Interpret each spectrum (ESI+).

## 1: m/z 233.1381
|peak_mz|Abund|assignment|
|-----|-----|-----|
|67.055|98|C5H7+|
|91.054|185|C7H7+|
|107.085|168|C8H11+|
|109.101|296|C8H13+|
|133.101|1000|C10H13+|
|151.112|680|C10H15O+ (CH6O4 lost)|
|161.096|179|C11H13O+ (H8O4 lost)|
|169.122|122|C10H17O2+ (CH2O2 + H2O lost)|
|179.106|246|C11H15O2+ (3 H2O lost)|
|215.128|411|C11H19O4+ (H2O lost)|
Level 3: related to the [M+H]+ ion of Hydroxysebacic acid, O=C(O)CCCCCCC(O)CC(=O)O, with +CH2 (+14.0157 Da). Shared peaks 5, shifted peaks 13. Formula C11H20O5, [M+H]+. Suggests one more CH2 (methylated form or homolog). The link is tentative. RT = 3.2 min

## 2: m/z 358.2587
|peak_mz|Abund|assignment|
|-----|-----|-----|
|95.085|387|C7H11+|
|99.044|571|C5H7O2+|
|109.065|421|C7H9O+|
|125.096|378|C8H13O+|
|137.059|409|C8H9O2+|
|149.096|368|C10H13O+|
|159.117|377|C12H15+|
|259.169|444|C17H23O2+ (C2H13NO3 lost)|
|277.180|489|C17H25O3+ (C2H11NO2 lost)|
|295.189|1000|C17H27O4+ (C2H9NO lost)|
Likely formula C19H32O5 ([M+NH4]+, ion C19H36NO5+). RT = 3.3 min

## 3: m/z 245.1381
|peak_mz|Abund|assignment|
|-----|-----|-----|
|79.054|199|C6H7+|
|93.070|251|C7H9+|
|111.117|169|C8H15+|
|121.101|1000|C9H13+|
|135.117|309|C10H15+|
|139.112|538|C9H15O+|
|145.101|173|C11H13+|
|163.112|524|C11H15O+ (CH6O4 lost)|
|227.128|320|C12H19O4+ (H2O lost)|
|245.138|862|C12H21O5+ precursor|
Ion formula C12H21O5+; adduct and structure open. RT = 3.3 min

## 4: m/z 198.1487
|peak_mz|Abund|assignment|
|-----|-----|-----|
|67.055|23||
|86.060|729|C4H8NO+|
|87.063|17||
|95.085|96|C7H11+|
|98.060|135|C5H8NO+|
|100.076|40|C5H10NO+ (C6H10O lost)|
|125.002|18||
|140.047|17||
|180.138|20||
|198.149|1000|C11H20NO2+ precursor|
Ion formula C11H20NO2+; adduct and structure open. RT = 3.8 min

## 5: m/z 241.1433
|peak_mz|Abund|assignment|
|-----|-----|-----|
|95.085|180|C7H11+|
|97.065|1000|C6H9O+|
|99.044|576|C5H7O2+|
|109.065|179|C7H9O+|
|123.080|389|C8H11O+|
|125.096|219|C8H13O+|
|127.075|176|C7H11O2+|
|140.047|216|C7H8O3+•|
|141.091|280|C8H13O2+|
|205.122|193|C13H17O2+ (2 H2O lost)|
Ion formula C13H21O4+; adduct and structure open. RT = 3.0 min

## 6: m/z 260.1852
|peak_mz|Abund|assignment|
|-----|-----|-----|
|71.049|79||
|99.044|98||
|137.096|239|C9H13O+|
|147.117|31|C11H15+|
|149.096|74|C10H13O+|
|165.128|46|C11H17O+ (C2H9NO3 lost)|
|189.127|103|C13H17O+ (H9NO3 lost)|
|207.138|1000|C13H19O2+ (2 H2O + NH3 lost)|
|208.141|50||
|225.149|526|C13H21O3+ (H2O + NH3 lost)|
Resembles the [M+NH4]+ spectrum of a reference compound (CC(C)(O)C1CC=C(CCO)C(O)C1, m/z 218.1751); the precursor differs by +C2H2O. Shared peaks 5, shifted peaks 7. That gives C13H22O4 ([M+NH4]+). Treat the relationship as a lead only. RT = 3.1 min

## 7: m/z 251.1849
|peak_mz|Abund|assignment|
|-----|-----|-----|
|57.034|60|C3H5O+|
|59.050|1000|C3H7O+|
|109.065|22||
|117.091|131|C6H13O2+|
|123.080|20||
Likely formula C12H26O5 ([M+H]+, ion C12H27O5+). Likely class: Organooxygen compounds. RT = 2.9 min.
Ranked candidates for C12H26O5 [M+H]+: Tetrapropylene glycol, CC(O)COC(C)COC(C)COC(C)CO: 0.48 | CC(O)COCC(C)OC(C)COCC(C)O: 0.05 | 1-[2-[2-(2-hydroxypropoxy)propoxy]propoxy]propan-2-ol, CC(O)COCC(C)OCC(C)OCC(C)O: 0.04 | CC(O)COC(C)COCC(C)OCC(C)O: 0.04 | none of these: 0.39

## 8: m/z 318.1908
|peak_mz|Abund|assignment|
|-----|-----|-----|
|85.065|117|C5H9O+|
|93.070|107|C7H9+|
|99.044|381|C5H7O2+|
|121.101|188|C9H13+|
|137.096|111|C9H13O+|
|183.102|232|C10H15O3+|
|247.133|235|C15H19O3+ (H9NO3 lost)|
|265.143|1000|C15H21O4+ (2 H2O + NH3 lost)|
|266.145|108||
|283.153|194|C15H23O5+ (H2O + NH3 lost)|
Likely formula C15H24O6 ([M+NH4]+, ion C15H28NO6+). RT = 2.8 min

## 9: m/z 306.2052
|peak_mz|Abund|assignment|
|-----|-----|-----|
|81.070|31|C6H9+|
|95.085|81|C7H11+|
|99.044|67|C5H7O2+|
|107.085|60|C8H11+|
|109.065|82|C7H9O+|
|135.080|54|C9H11O+|
|145.101|49|C11H13+|
|288.195|193|C18H26NO2+ (H2O lost)|
|289.180|54|C18H25O3+ (NH3 lost)|
|306.205|1000|C18H28NO3+ precursor|
Ion formula C18H28NO3+; adduct and structure open. RT = 3.7 min

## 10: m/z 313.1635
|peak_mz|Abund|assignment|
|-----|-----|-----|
|81.070|318|C6H9+|
|97.065|471|C6H9O+|
|97.101|899|C7H13+|
|107.085|298|C8H11+|
|125.060|795|C7H9O2+|
|125.096|1000|C8H13O+|
|151.039|265|C8H7O3+|
|189.112|778|C9H17O4+|
|295.154|432|C16H23O5+ (H2O lost)|
|313.163|275|C16H25O6+ precursor|
Ion formula C16H25O6+; adduct and structure open. RT = 3.8 min

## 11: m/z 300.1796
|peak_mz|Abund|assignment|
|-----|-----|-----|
|99.044|488|C5H7O2+|
|101.060|231|C5H9O2+|
|137.096|201|C9H13O+|
|165.091|176|C10H13O2+|
|183.102|750|C10H15O3+|
|205.122|401|C13H17O2+ (C2H9NO3 lost)|
|223.133|750|C13H19O3+ (C2H7NO2 lost)|
|247.133|488|C15H19O3+ (2 H2O + NH3 lost)|
|265.143|1000|C15H21O4+ (H2O + NH3 lost)|
|283.153|449|C15H23O5+ (NH3 lost)|
Likely formula C15H22O5 ([M+NH4]+, ion C15H26NO5+). RT = 3.5 min

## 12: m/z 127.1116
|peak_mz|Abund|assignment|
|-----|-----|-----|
|67.055|291|C5H7+ (C3H8O lost)|
|69.070|453|C5H9+ (C3H6O lost)|
|71.049|97|C4H7O+ (C4H8 lost)|
|81.034|36||
|81.070|100|C6H9+ (C2H6O lost)|
|83.049|61|C5H7O+ (C3H8 lost)|
|84.960|107||
|109.028|69||
|109.101|1000|C8H13+ (H2O lost)|
|110.104|49||
Ion formula C8H15O+; adduct and structure open. RT = 2.9 min

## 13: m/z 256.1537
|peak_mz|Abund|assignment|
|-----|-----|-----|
|86.060|617||
|95.049|733|C6H7O+|
|101.060|611|C5H9O2+|
|105.033|1000|C7H5O+|
|111.080|408|C7H11O+|
|129.055|412|C6H9O3+|
|149.060|405||
|221.117|547|C13H17O3+ (H2O + NH3 lost)|
|238.143|452|C13H20NO3+ (H2O lost)|
|239.127|956|C13H19O4+ (NH3 lost)|
Ion formula probably C13H22NO4+. RT = 3.3 min

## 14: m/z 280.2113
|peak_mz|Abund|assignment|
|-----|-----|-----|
|97.101|453|C7H13+|
|99.044|369|C5H7O2+|
|101.060|679|C5H9O2+|
|113.060|1000|C6H9O2+|
|113.096|477|C7H13O+|
|125.096|648|C8H13O+|
|189.112|677||
|227.128|840||
|234.135|248||
|245.138|701||
Ion formula C13H30NO5+; adduct and structure open. Another ion of the same compound would help confirm this. RT = 3.1 min

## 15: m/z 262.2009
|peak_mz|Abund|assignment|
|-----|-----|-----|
|85.065|217|C5H9O+|
|99.044|241|C5H7O2+|
|123.080|220|C8H11O+|
|125.096|288|C8H13O+|
|133.101|135|C10H13+|
|151.112|260|C10H15O+|
|173.133|138|C13H17+ (H11NO4 lost)|
|191.143|223|C13H19O+ (H9NO3 lost)|
|209.154|1000|C13H21O2+ (2 H2O + NH3 lost)|
|227.164|507|C13H23O3+ (H2O + NH3 lost)|
Likely formula C13H24O4 ([M+NH4]+, ion C13H28NO4+). RT = 3.0 min.
Ranked candidates for C13H24O4 [M+NH4]+: CC(=O)CCC(O)C1(C)CCC(C(C)(C)O)O1: 0.11 | none of these: 0.89

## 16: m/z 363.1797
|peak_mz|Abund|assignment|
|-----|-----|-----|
|103.054|43|C8H7+|
|131.049|88|C9H7O+|
|133.065|215|C9H9O+|
|135.080|68|C9H11O+|
|137.060|1000|C8H9O2+|
|138.063|43||
|151.075|79|C9H11O2+|
|163.075|421|C10H11O2+|
|295.132|43||
|363.179|107|C20H27O6+ precursor|
C20H26O6, [M+H]+: Secoisolariciresinol or an isomer (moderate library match). COc1cc(CC(CO)C(CO)Cc2ccc(O)c(OC)c2)ccc1O. Class: Lignans, neolignans and related compounds > Dibenzylbutane lignans. RT = 3.1 min

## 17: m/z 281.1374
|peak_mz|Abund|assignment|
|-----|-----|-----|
|95.049|613|C6H7O+|
|101.060|251|C5H9O2+|
|107.049|242|C7H7O+|
|123.080|222|C8H11O+|
|137.060|241|C8H9O2+|
|165.091|330|C10H13O2+|
|203.106|280|C13H15O2+ (C2H6O3 lost)|
|221.117|1000|C13H17O3+ (C2H4O2 lost)|
|263.127|236|C15H19O4+ (H2O lost)|
|281.137|185|C15H21O5+ precursor|
Likely formula C15H20O5 ([M+H]+, ion C15H21O5+). RT = 3.8 min

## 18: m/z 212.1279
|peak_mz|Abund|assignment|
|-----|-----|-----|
|79.054|114|C6H7+|
|81.070|150|C6H9+|
|93.070|245|C7H9+|
|95.086|110|C7H11+|
|121.101|288|C9H13+ (C2H5NO3 lost)|
|149.096|118|C10H13O+ (CH5NO2 lost)|
|166.122|195|C10H16NO+ (CH2O2 lost)|
|167.107|334|C10H15O2+ (CH3NO lost)|
|194.117|1000|C11H16NO2+ (H2O lost)|
|212.128|135|C11H18NO3+ precursor|
Ion formula C11H18NO3+; adduct and structure open. RT = 3.0 min

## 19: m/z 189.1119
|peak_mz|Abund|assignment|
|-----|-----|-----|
|55.055|239|C4H7+|
|67.055|82|C5H7+|
|69.034|73|C4H5O+|
|81.070|78|C6H9+|
|83.086|327|C6H11+|
|97.101|1000|C7H13+ (C2H4O4 lost)|
|107.085|214|C8H11+ (CH6O4 lost)|
|125.096|952|C8H13O+ (CH2O2 + H2O lost)|
|135.080|73|C9H11O+ (3 H2O lost)|
|189.112|295|C9H17O4+ precursor|
Putatively Azelaic acid (C9H16O4, [M+H]+): O=C(O)CCCCCCCC(=O)O Lipid shorthand: FA 9:1;O2. RT = 3.2 min

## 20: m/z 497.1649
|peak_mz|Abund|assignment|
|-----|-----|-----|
|81.034|36||
|97.028|26||
|125.060|48|C7H9O2+|
|151.039|1000|C8H7O3+|
|152.042|49||
|153.055|55|C8H9O3+|
|169.049|138|C8H9O4+|
|185.081|153|C9H13O4+|
|275.091|27||
|295.080|70|C14H15O7+|
Ion formula C23H29O12+; adduct and structure open. Likely class: Tannins. RT = 3.5 min

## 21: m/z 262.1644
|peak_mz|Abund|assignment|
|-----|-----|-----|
|109.101|113|C8H13+|
|111.044|294|C6H7O2+|
|145.101|78|C11H13+|
|153.127|122|C10H17O+|
|163.112|368|C11H15O+ (CH9NO4 lost)|
|173.096|79|C12H13O+ (H11NO4 lost)|
|181.122|475|C11H17O2+ (CH7NO3 lost)|
|191.106|675|C12H15O2+ (H9NO3 lost)|
|209.117|169|C12H17O3+ (2 H2O + NH3 lost)|
|227.128|1000|C12H19O4+ (H2O + NH3 lost)|
Likely formula C12H20O5 ([M+NH4]+, ion C12H24NO5+). RT = 3.5 min.
Ranked candidates for C12H20O5 [M+NH4]+: 4-Oxododecanedioic acid, O=C(O)CCCCCCCC(=O)CCC(=O)O: 0.30 | 6-Oxododecanedioic acid, O=C(O)CCCCCC(=O)CCCCC(=O)O: 0.04 | none of these: 0.66

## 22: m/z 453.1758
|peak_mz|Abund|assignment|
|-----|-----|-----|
|73.029|250|C3H5O2+|
|123.044|141|C7H7O2+|
|140.047|325|C7H8O3+•|
|149.059|117|C9H9O2+|
|155.070|1000|C8H11O3+|
|177.055|126|C10H9O3+|
|181.050|497|C9H9O4+|
|181.086|123|C10H13O3+|
|209.081|435|C11H13O4+|
|227.092|564|C11H15O5+|
Ion formula C22H29O10+; adduct and structure open. Likely class: Organooxygen compounds. RT = 2.9 min

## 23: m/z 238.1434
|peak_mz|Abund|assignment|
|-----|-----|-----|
|86.060|367|C4H8NO+|
|107.085|552|C8H11+|
|109.065|233|C7H9O+|
|135.081|192|C9H11O+|
|175.028|366||
|192.138|1000|C12H18NO+ (CH2O2 lost)|
|193.038|160||
|220.133|784|C13H18NO2+ (H2O lost)|
|221.117|216|C13H17O3+ (NH3 lost)|
|238.145|163|C13H20NO3+ precursor|
Likely formula C13H19NO3 ([M+H]+, ion C13H20NO3+). RT = 3.7 min

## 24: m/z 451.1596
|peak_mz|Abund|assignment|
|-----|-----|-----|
|137.060|283|C8H9O2+|
|153.054|535|C8H9O3+|
|155.070|223|C8H11O3+|
|165.055|298|C9H9O3+|
|180.078|231|C10H12O3+•|
|181.049|1000|C9H9O4+|
|207.066|102|C11H11O4+|
|208.073|744|C11H12O4+•|
|225.076|671|C11H13O5+|
|226.084|415|C11H14O5+•|
Ion formula C22H27O10+; adduct and structure open. RT = 3.3 min

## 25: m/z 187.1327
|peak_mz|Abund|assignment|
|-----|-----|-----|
|55.055|118|C4H7+|
|59.050|104|C3H7O+|
|67.055|160|C5H7+|
|71.049|109|C4H7O+|
|81.070|567|C6H9+|
|83.086|281|C6H11+|
|93.070|169|C7H9+ (C3H10O3 lost)|
|123.117|1000|C9H15+ (CH2O2 + H2O lost)|
|133.101|336|C10H13+ (3 H2O lost)|
|187.133|164|C10H19O3+ precursor|
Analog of 3-hydroxy-8-undecenoic acid (CCC=CCCCCC(O)CC(=O)O); mass difference -14.0157, -CH2. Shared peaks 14, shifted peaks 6. So [M+H]+ of C10H18O3. The link is tentative. RT = 3.7 min

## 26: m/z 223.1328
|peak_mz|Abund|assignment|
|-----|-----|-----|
|95.049|1000|C6H7O+|
|99.044|317|C5H7O2+|
|109.065|183|C7H9O+|
|123.080|292|C8H11O+|
|137.060|485|C8H9O2+ (C5H10O lost)|
|163.112|187|C11H15O+ (C2H4O2 lost)|
|165.091|436|C10H13O2+ (C3H6O lost)|
|187.112|620|C13H15O+ (2 H2O lost)|
|205.122|872|C13H17O2+ (H2O lost)|
|223.132|251|C13H19O3+ precursor|
Ion formula C13H19O3+; adduct and structure open. RT = 3.5 min

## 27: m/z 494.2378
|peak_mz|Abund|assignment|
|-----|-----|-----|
|107.049|1000|C7H7O+|
|108.052|34||
|133.065|657|C9H9O+|
|134.068|31||
|149.060|77|C9H9O2+|
|165.091|35|C10H13O2+|
|177.091|117|C11H13O2+|
|191.106|123|C12H15O2+|
|297.148|160|C19H21O3+|
|315.158|32|C19H23O4+|
C25H32O9, seen as [M+NH4]+. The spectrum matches 1,7-bis(4-hydroxyphenyl)-5-[(2R,3R,4S,5S,6R)-3,4,5-trihydroxy-6-(hydroxymethyl)oxan-2-yl]oxyheptan-3-one, C(CC(CC(=O)CCc1ccc(O)cc1)OC1OC(CO)C(O)C(O)C1O)c1ccc(O)cc1 (MSI level 2). Regioisomers cannot be ruled out by MS2. RT = 3.4 min

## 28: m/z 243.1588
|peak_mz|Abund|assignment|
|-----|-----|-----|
|59.050|1000|C3H7O+|
|99.044|160|C5H7O2+|
|101.060|145|C5H9O2+|
|123.080|119|C8H11O+|
|147.080|111|C10H11O+ (C3H12O3 lost)|
|161.096|168|C11H13O+ (C2H10O3 lost)|
|165.091|136|C10H13O2+ (C3H10O2 lost)|
|179.107|241|C11H15O2+ (C2H8O2 lost)|
|183.101|463|C10H15O3+ (C3H8O lost)|
|207.101|513||
Ion formula C13H23O4+; adduct and structure open. RT = 2.8 min

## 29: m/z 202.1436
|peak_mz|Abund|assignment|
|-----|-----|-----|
|71.086|105||
|86.060|1000|C4H8NO+|
|87.044|75|C4H7O2+ (piece *CCCC(=O)O)|
|99.080|81|C6H11O+ (piece *C(=O)CCCCC)|
|104.071|188|C4H10NO2+ (piece *NCCCC(=O)O)|
Level 2: GABA-C6:0 | C10H19NO3 | [M+H]+ | CCCCCC(=O)NCCCC(=O)O Stereochemistry is not determined. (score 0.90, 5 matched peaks). RT = 3.0 min

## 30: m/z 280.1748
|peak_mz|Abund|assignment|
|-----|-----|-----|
|83.086|104|C6H11+|
|97.101|362|C7H13+|
|107.086|112|C8H11+|
|125.096|583|C8H13O+|
|135.080|64|C9H11O+|
|171.102|139|C9H15O3+|
|189.112|718|C9H17O4+ (C3H9NO2 lost)|
|227.128|1000|C12H19O4+ (2 H2O + NH3 lost)|
|228.131|75||
|245.138|797|C12H21O5+ (H2O + NH3 lost)|
Likely formula C12H22O6 ([M+NH4]+, ion C12H26NO6+). RT = 3.1 min

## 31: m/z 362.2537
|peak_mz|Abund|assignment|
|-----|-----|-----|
|89.060|104|C4H9O2+|
|93.070|72|C7H9+|
|95.085|78|C7H11+|
|99.044|134|C5H7O2+|
|109.101|96|C8H13+|
|140.107|103|C8H14NO+|
|154.122|322|C9H16NO+|
|158.118|390|C8H16NO2+|
|167.070|119|C9H11O3+|
|172.133|1000|C9H18NO2+|
Ion formula probably C18H36NO6+. RT = 3.3 min

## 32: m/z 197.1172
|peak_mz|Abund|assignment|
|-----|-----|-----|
|105.070|153|C8H9+ (C3H8O3 lost)|
|107.085|391|C8H11+ (C3H6O3 lost)|
|133.101|434|C10H13+ (CH2O2 + H2O lost)|
|135.117|500|C10H15+ (CH2O3 lost)|
|137.096|192|C9H13O+ (C2H4O2 lost)|
|151.075|433|C9H11O2+ (C2H6O lost)|
|151.112|191|C10H15O+ (CH2O2 lost)|
|161.096|331|C11H13O+ (2 H2O lost)|
|179.106|1000|C11H15O2+ (H2O lost)|
|197.117|800|C11H17O3+ precursor|
Level 3: C11H16O3 | [M+H]+ | Loliolide or isomer | CC1(C)CC(O)CC2(C)OC(=O)C=C12. RT = 2.9 min

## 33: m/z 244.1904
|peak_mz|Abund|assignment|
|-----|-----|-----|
|55.055|167|C4H7+|
|83.086|198|C6H11+|
|97.101|720|C7H13+|
|107.085|189|C8H11+|
|125.096|850|C8H13O+|
|130.123|156|C7H16NO+|
|171.102|125|C9H15O3+ (C4H11N lost)|
|189.112|627||
|198.185|1000|C12H24NO+ (CH2O2 lost)|
|227.128|302||
Likely formula C13H25NO3 ([M+H]+, ion C13H26NO3+). RT = 3.1 min

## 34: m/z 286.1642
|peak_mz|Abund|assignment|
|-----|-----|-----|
|101.060|229|C5H9O2+|
|123.081|112|C8H11O+|
|125.060|1000|C7H9O2+|
|127.075|318|C7H11O2+|
|139.075|126|C8H11O2+|
|143.107|113|C8H15O2+|
|209.117|340|C12H17O3+ (C2H7NO2 lost)|
|233.117|128|C14H17O3+ (2 H2O + NH3 lost)|
|251.128|765|C14H19O4+ (H2O + NH3 lost)|
|269.138|772|C14H21O5+ (NH3 lost)|
Likely formula C14H20O5 ([M+NH4]+, ion C14H24NO5+). RT = 3.1 min.
Ranked candidates for C14H20O5 [M+NH4]+: CC1(C2CCC(C3(C)CCC(=O)O3)O2)CCC(=O)O1: 0.47 | none of these: 0.53

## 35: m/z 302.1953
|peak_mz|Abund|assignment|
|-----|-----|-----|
|85.028|86|C4H5O2+|
|99.044|106|C5H7O2+|
|121.101|84|C9H13+|
|155.107|88|C9H15O2+|
|167.107|96|C10H15O2+|
|191.107|124|C12H15O2+|
|209.117|832|C12H17O3+ (C3H11NO2 lost)|
|231.137|92|C15H19O2+ (H9NO3 lost)|
|249.148|292|C15H21O3+ (2 H2O + NH3 lost)|
|267.159|1000|C15H23O4+ (H2O + NH3 lost)|
Ion formula C15H28NO5+; adduct and structure open. RT = 3.2 min

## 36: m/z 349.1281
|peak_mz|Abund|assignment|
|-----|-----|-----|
|137.060|98|C8H9O2+|
|140.107|47||
|151.039|1000|C8H7O3+|
|158.118|146||
|167.070|51|C9H11O3+|
|179.070|219|C10H11O3+|
|207.065|834|C11H11O4+|
|208.068|43||
|303.122|71|C17H19O5+ (CH2O2 lost)|
|331.117|43|C18H19O6+ (H2O lost)|
Likely formula C18H20O7 ([M+H]+, ion C18H21O7+). RT = 2.9 min.
Ranked candidates for C18H20O7 [M+H]+: COc1cc(C(=O)C(CO)c2cc(OC)c(O)c(OC)c2)ccc1O: 0.12 | none of these: 0.88

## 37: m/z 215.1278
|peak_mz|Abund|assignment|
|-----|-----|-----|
|67.055|117||
|91.054|203|C7H7+|
|105.070|121|C8H9+|
|107.085|166|C8H11+|
|109.101|315|C8H13+|
|133.101|1000|C10H13+ (CH6O4 lost)|
|151.112|600|C10H15O+ (CH2O2 + H2O lost)|
|161.096|183||
|179.106|158||
|215.128|317|C11H19O4+ precursor|
Formula C11H18O4, ion [M+H]+. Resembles 2-Undecenedioic acid (C(CCCCCCC=CC(=O)O)C(=O)O) but not peak for peak; possibly an isomer. Compound class: Lipids and lipid-like molecules > Fatty Acyls. RT = 3.2 min

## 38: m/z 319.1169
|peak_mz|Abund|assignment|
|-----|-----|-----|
|149.060|343|C9H9O2+|
|151.039|621|C8H7O3+|
|177.055|1000|C10H9O3+|
|178.058|61||
|181.065|38||
|213.091|57|C14H13O2+|
|241.086|65|C15H13O3+ (C2H6O3 lost)|
|273.112|119|C16H17O4+ (CH2O2 lost)|
|301.106|53|C17H17O5+ (H2O lost)|
|319.117|56|C17H19O6+ precursor|
Likely formula C17H18O6 ([M+H]+, ion C17H19O6+). RT = 3.0 min.
Ranked candidates for C17H18O6 [M+H]+: COc1cc(C(=O)C(CO)c2ccc(O)c(OC)c2)ccc1O: 0.41 | Erone, COc1cc(C(=O)C(CO)Oc2ccccc2OC)ccc1O: 0.18 | COc1ccc(C(=O)C(O)Cc2ccc(O)c(OC)c2)c(O)c1: 0.07 | COc1ccc(O)c(C(=O)C(CO)c2ccc(OC)c(O)c2)c1: 0.04 | none of these: 0.30

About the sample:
Acquired on: Q Exactive
Study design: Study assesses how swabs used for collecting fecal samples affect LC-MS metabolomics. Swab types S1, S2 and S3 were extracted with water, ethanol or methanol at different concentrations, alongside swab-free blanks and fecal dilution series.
Run type: blank
Method: C18 RP-UHPLC Q Exactive positive
Data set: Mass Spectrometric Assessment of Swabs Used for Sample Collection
